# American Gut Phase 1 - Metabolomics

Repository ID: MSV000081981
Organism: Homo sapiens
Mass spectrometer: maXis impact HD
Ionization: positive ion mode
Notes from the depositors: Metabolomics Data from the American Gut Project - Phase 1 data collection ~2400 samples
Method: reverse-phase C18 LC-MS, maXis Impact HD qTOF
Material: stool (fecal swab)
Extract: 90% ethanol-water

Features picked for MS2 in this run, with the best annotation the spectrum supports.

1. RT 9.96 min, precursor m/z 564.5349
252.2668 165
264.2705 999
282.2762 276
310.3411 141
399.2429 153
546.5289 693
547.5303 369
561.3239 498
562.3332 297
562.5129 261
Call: Cer 18:1;O2/18:1, C36H69NO3, [M+H]+; ceramide by its class-specific fragments.
Fragment ions: 252.2668 = C17H34N+

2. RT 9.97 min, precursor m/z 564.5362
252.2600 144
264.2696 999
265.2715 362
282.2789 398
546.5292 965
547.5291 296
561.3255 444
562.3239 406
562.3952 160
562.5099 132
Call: Level 3: Cer 18:1;O2/18:1 | C36H69NO3 | [M+H]+.
Fragment ions: 282.2789 = C18H36NO+; 264.2696 = C18H34N+

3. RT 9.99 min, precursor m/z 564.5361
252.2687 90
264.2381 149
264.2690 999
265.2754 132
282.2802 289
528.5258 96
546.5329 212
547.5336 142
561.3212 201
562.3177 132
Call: Head-group and chain ions give ceramide: Cer 18:1;O2/18:1, C36H69NO3, [M+H]+. Double-bond positions are not determined.
Fragment ions: 282.2802 = C18H36NO+; 264.2690 = C18H34N+; 252.2687 = C17H34N+

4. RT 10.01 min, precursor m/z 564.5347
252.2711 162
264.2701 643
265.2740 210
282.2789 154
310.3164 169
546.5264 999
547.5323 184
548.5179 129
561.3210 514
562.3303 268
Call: Level 3: Cer 18:1;O2/18:1 | C36H69NO3 | [M+H]+. Double-bond positions are not determined.
Fragment ions: 546.5264 = C36H68NO2+ (loss of H2O); 282.2789 = C18H36NO+

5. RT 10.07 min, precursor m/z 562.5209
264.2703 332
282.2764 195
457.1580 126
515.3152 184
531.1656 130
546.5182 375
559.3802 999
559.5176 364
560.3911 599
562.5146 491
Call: Fragments are those of a ceramide. Mass fits Cer 18:1;O2/18:2, C36H67NO3, as [M+H]+.
